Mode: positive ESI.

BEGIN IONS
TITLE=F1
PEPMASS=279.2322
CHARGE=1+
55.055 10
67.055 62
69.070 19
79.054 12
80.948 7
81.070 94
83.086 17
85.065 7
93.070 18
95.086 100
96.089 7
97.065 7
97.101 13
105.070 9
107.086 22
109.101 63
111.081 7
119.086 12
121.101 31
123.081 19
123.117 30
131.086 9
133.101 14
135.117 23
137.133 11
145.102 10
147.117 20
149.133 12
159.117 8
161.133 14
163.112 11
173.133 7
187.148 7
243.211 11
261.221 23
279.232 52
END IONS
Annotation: Composition C18H31O2+; not identified further. Class: Fatty Acyls. Observed at 4.6 min.
Annotated peaks: m/z 55.055 C4H7+ | m/z 67.055 C5H7+ | m/z 69.070 C5H9+ | m/z 79.054 C6H7+ | m/z 81.070 C6H9+ (C12H22O2 lost) | m/z 83.086 C6H11+ (C12H20O2 lost) | m/z 85.065 C5H9O+ (C13H22O lost) | m/z 93.070 C7H9+ (C11H22O2 lost) | m/z 95.086 C7H11+ (C11H20O2 lost) | m/z 97.065 C6H9O+ (C12H22O lost) | m/z 97.101 C7H13+ (C11H18O2 lost) | m/z 105.070 C8H9+ (C10H22O2 lost) | m/z 107.086 C8H11+ (C10H20O2 lost) | m/z 109.101 C8H13+ (C10H18O2 lost) | m/z 111.081 C7H11O+ (C11H20O lost) | m/z 119.086 C9H11+ (C9H20O2 lost) | m/z 123.117 C9H15+ (C9H16O2 lost) | m/z 131.086 C10H11+ (C8H20O2 lost) | m/z 133.101 C10H13+ (C8H18O2 lost) | m/z 135.117 C10H15+ (C8H16O2 lost) | m/z 137.133 C10H17+ (C8H14O2 lost) | m/z 145.102 C11H13+ (C7H18O2 lost) | m/z 147.117 C11H15+ (C7H16O2 lost) | m/z 149.133 C11H17+ (C7H14O2 lost) | m/z 161.133 C12H17+ (C6H14O2 lost) | m/z 163.112 C11H15O+ (C7H16O lost) | m/z 243.211 C18H27+ (2 H2O lost) | m/z 261.221 C18H29O+ (H2O lost) | m/z 279.232 C18H31O2+ precursor

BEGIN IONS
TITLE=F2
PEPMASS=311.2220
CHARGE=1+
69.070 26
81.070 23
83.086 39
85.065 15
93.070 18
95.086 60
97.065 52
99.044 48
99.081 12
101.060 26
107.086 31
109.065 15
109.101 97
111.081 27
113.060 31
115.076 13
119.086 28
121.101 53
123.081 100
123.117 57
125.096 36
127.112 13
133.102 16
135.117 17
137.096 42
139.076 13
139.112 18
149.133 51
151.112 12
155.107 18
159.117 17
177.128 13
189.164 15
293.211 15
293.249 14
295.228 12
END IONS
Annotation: Composition C18H31O4+; not identified further. Observed at 4.6 min.
Annotated peaks: m/z 69.070 C5H9+ | m/z 81.070 C6H9+ | m/z 83.086 C6H11+ | m/z 85.065 C5H9O+ | m/z 93.070 C7H9+ | m/z 95.086 C7H11+ | m/z 97.065 C6H9O+ | m/z 99.044 C5H7O2+ | m/z 99.081 C6H11O+ | m/z 101.060 C5H9O2+ | m/z 107.086 C8H11+ | m/z 109.065 C7H9O+ | m/z 109.101 C8H13+ | m/z 111.081 C7H11O+ | m/z 113.060 C6H9O2+ (C12H22O2 lost) | m/z 115.076 C6H11O2+ (C12H20O2 lost) | m/z 119.086 C9H11+ (C9H20O4 lost) | m/z 123.117 C9H15+ (C9H16O4 lost) | m/z 125.096 C8H13O+ (C10H18O3 lost) | m/z 127.112 C8H15O+ (C10H16O3 lost) | m/z 133.102 C10H13+ (C8H18O4 lost) | m/z 135.117 C10H15+ (C8H16O4 lost) | m/z 139.076 C8H11O2+ (C10H20O2 lost) | m/z 139.112 C9H15O+ (C9H16O3 lost) | m/z 149.133 C11H17+ (C7H14O4 lost) | m/z 151.112 C10H15O+ (C8H16O3 lost) | m/z 155.107 C9H15O2+ (C9H16O2 lost) | m/z 159.117 C12H15+ (C6H16O4 lost) | m/z 177.128 C12H17O+ (C6H14O3 lost) | m/z 189.164 C14H21+ (C4H10O4 lost) | m/z 293.211 C18H29O3+ (H2O lost)

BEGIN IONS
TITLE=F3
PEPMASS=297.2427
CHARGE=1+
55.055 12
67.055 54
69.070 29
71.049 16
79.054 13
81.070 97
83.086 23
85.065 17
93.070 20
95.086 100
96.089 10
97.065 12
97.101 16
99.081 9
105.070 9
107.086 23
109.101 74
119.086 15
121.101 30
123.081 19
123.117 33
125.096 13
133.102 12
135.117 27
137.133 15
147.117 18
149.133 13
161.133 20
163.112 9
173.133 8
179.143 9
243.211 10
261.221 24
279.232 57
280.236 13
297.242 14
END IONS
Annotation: Composition C18H33O3+; not identified further. Observed at 4.6 min.
Annotated peaks: m/z 55.055 C4H7+ | m/z 67.055 C5H7+ | m/z 69.070 C5H9+ | m/z 71.049 C4H7O+ | m/z 79.054 C6H7+ | m/z 81.070 C6H9+ | m/z 83.086 C6H11+ | m/z 85.065 C5H9O+ | m/z 93.070 C7H9+ | m/z 95.086 C7H11+ | m/z 97.065 C6H9O+ | m/z 97.101 C7H13+ | m/z 99.081 C6H11O+ (C12H22O2 lost) | m/z 105.070 C8H9+ (C10H24O3 lost) | m/z 107.086 C8H11+ (C10H22O3 lost) | m/z 109.101 C8H13+ (C10H20O3 lost) | m/z 119.086 C9H11+ (C9H22O3 lost) | m/z 123.117 C9H15+ (C9H18O3 lost) | m/z 125.096 C8H13O+ (C10H20O2 lost) | m/z 133.102 C10H13+ (C8H20O3 lost) | m/z 135.117 C10H15+ (C8H18O3 lost) | m/z 137.133 C10H17+ (C8H16O3 lost) | m/z 147.117 C11H15+ (C7H18O3 lost) | m/z 149.133 C11H17+ (C7H16O3 lost) | m/z 161.133 C12H17+ (C6H16O3 lost) | m/z 163.112 C11H15O+ (C7H18O2 lost) | m/z 179.143 C12H19O+ (C6H14O2 lost) | m/z 243.211 C18H27+ (3 H2O lost) | m/z 261.221 C18H29O+ (2 H2O lost) | m/z 279.232 C18H31O2+ (H2O lost) | m/z 297.242 C18H33O3+ precursor

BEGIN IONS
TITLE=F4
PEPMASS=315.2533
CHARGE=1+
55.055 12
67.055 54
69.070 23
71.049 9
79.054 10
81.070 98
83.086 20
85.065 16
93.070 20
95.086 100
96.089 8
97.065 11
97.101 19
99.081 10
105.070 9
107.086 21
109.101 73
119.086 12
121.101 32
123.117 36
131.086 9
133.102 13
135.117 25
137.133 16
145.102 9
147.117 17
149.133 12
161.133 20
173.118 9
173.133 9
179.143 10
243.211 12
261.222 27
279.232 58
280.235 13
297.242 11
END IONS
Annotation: C18H35O4+; most likely C18H34O4 as [M+H]+. No structure assigned. Observed at 4.6 min.
Annotated peaks: m/z 55.055 C4H7+ | m/z 67.055 C5H7+ | m/z 69.070 C5H9+ | m/z 71.049 C4H7O+ | m/z 79.054 C6H7+ | m/z 81.070 C6H9+ | m/z 83.086 C6H11+ | m/z 85.065 C5H9O+ | m/z 93.070 C7H9+ | m/z 95.086 C7H11+ | m/z 97.065 C6H9O+ | m/z 97.101 C7H13+ | m/z 99.081 C6H11O+ | m/z 105.070 C8H9+ | m/z 107.086 C8H11+ | m/z 109.101 C8H13+ | m/z 119.086 C9H11+ (C9H24O4 lost) | m/z 123.117 C9H15+ (C9H20O4 lost) | m/z 131.086 C10H11+ (C8H24O4 lost) | m/z 133.102 C10H13+ (C8H22O4 lost) | m/z 135.117 C10H15+ (C8H20O4 lost) | m/z 137.133 C10H17+ (C8H18O4 lost) | m/z 145.102 C11H13+ (C7H22O4 lost) | m/z 147.117 C11H15+ (C7H20O4 lost) | m/z 149.133 C11H17+ (C7H18O4 lost) | m/z 161.133 C12H17+ (C6H18O4 lost) | m/z 173.118 C9H17O3+ (C9H18O lost) | m/z 173.133 C13H17+ (C5H18O4 lost) | m/z 243.211 C18H27+ (H8O4 lost) | m/z 261.222 C18H29O+ (3 H2O lost) | m/z 279.232 C18H31O2+ (2 H2O lost) | m/z 297.242 C18H33O3+ (H2O lost)
Candidates for C18H34O4 [M+H]+, with the chance of each: 18-hydroxy-(9,10)-epoxy-octadecanoate, O=C(O)CCCCCCCC1OC1CCCCCCCCO 10% | other 90%

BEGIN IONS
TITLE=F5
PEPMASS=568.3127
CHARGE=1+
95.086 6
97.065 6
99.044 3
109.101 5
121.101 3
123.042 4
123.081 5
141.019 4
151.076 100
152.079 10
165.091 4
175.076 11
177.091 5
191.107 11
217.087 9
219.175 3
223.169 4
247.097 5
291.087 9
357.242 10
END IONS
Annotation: C29H46NO10+; most likely C29H42O10 as [M+NH4]+. No structure assigned. Observed at 4.6 min.
Annotated peaks: m/z 95.086 C7H11+ | m/z 97.065 C6H9O+ | m/z 109.101 C8H13+ | m/z 141.019 C6H5O4+ | m/z 151.076 C9H11O2+ | m/z 175.076 C11H11O2+ | m/z 177.091 C11H13O2+ | m/z 191.107 C12H15O2+ | m/z 217.087 C13H13O3+ | m/z 223.169 C14H23O2+ | m/z 247.097 C14H15O4+ | m/z 291.087 C15H15O6+ | m/z 357.242 C23H33O3+

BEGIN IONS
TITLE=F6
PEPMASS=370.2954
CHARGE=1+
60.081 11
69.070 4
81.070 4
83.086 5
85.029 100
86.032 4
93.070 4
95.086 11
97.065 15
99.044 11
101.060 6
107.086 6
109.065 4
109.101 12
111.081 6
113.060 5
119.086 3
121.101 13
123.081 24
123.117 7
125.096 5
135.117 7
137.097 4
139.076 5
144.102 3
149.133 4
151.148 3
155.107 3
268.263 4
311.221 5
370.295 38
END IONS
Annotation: Lipid: CAR 14:1 (C21H39NO4, [M+H]+). Double-bond position and branching are not determined. Observed at 4.7 min.
Annotated peaks: m/z 60.081 C3H10N+ | m/z 69.070 C5H9+ | m/z 81.070 C6H9+ | m/z 83.086 C6H11+ | m/z 85.029 C4H5O2+ | m/z 93.070 C7H9+ | m/z 95.086 C7H11+ | m/z 97.065 C6H9O+ | m/z 99.044 C5H7O2+ | m/z 101.060 C5H9O2+ | m/z 107.086 C8H11+ | m/z 109.101 C8H13+ | m/z 111.081 C7H11O+ | m/z 113.060 C6H9O2+ | m/z 123.117 C9H15+ | m/z 125.096 C8H13O+ | m/z 135.117 C10H15+ | m/z 139.076 C8H11O2+ | m/z 149.133 C11H17+ | m/z 268.263 C17H34NO+ (C4H6O3 lost) | m/z 311.221 C18H31O4+ (C3H9N lost) | m/z 370.295 C21H40NO4+ precursor

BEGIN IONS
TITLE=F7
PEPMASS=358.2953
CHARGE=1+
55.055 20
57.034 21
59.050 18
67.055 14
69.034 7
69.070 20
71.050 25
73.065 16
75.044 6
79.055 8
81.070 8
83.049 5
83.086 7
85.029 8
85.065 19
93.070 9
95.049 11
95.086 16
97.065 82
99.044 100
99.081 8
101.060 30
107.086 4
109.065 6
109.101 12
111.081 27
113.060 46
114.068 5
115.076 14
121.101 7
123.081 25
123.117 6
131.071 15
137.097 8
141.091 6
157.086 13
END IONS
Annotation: Best ion formula, uncertain: C20H40NO4+. Observed at 4.6 min.
Annotated peaks: m/z 55.055 C4H7+ | m/z 57.034 C3H5O+ | m/z 59.050 C3H7O+ | m/z 67.055 C5H7+ | m/z 69.034 C4H5O+ | m/z 69.070 C5H9+ | m/z 71.050 C4H7O+ | m/z 73.065 C4H9O+ | m/z 75.044 C3H7O2+ | m/z 79.055 C6H7+ | m/z 81.070 C6H9+ | m/z 83.049 C5H7O+ | m/z 83.086 C6H11+ | m/z 85.029 C4H5O2+ | m/z 85.065 C5H9O+ | m/z 93.070 C7H9+ | m/z 95.049 C6H7O+ | m/z 95.086 C7H11+ | m/z 97.065 C6H9O+ | m/z 99.044 C5H7O2+ | m/z 99.081 C6H11O+ | m/z 101.060 C5H9O2+ | m/z 107.086 C8H11+ | m/z 109.065 C7H9O+ | m/z 109.101 C8H13+ | m/z 111.081 C7H11O+ | m/z 113.060 C6H9O2+ | m/z 115.076 C6H11O2+ | m/z 123.117 C9H15+ | m/z 131.071 C6H11O3+ | m/z 141.091 C8H13O2+ | m/z 157.086 C8H13O3+

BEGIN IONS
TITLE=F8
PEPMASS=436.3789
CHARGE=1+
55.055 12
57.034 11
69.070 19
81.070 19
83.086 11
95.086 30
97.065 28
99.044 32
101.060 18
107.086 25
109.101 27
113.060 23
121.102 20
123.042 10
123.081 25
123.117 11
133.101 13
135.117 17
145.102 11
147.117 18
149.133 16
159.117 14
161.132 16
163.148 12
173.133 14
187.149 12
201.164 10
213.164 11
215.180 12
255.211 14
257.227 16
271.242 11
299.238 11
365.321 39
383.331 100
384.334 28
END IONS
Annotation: Composition C27H50NO3+; not identified further. Observed at 4.6 min.
Annotated peaks: m/z 55.055 C4H7+ | m/z 57.034 C3H5O+ | m/z 69.070 C5H9+ | m/z 81.070 C6H9+ | m/z 83.086 C6H11+ | m/z 95.086 C7H11+ | m/z 97.065 C6H9O+ | m/z 99.044 C5H7O2+ | m/z 101.060 C5H9O2+ | m/z 107.086 C8H11+ | m/z 109.101 C8H13+ | m/z 113.060 C6H9O2+ | m/z 123.117 C9H15+ | m/z 133.101 C10H13+ | m/z 135.117 C10H15+ | m/z 145.102 C11H13+ | m/z 147.117 C11H15+ | m/z 149.133 C11H17+ | m/z 159.117 C12H15+ | m/z 161.132 C12H17+ | m/z 163.148 C12H19+ | m/z 173.133 C13H17+ | m/z 187.149 C14H19+ | m/z 201.164 C15H21+ | m/z 213.164 C16H21+ | m/z 215.180 C16H23+ | m/z 365.321 C27H41+ (H9NO3 lost) | m/z 383.331 C27H43O+ (2 H2O + NH3 lost)

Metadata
Source: Mus musculus
MS platform: Q Exactive
Sample: treatment: mono-colonized with Bacteroides dorei; material: feces
Data set: Mono-Colonized GF Reporter Mice
Keywords: Germ-free, Mouse
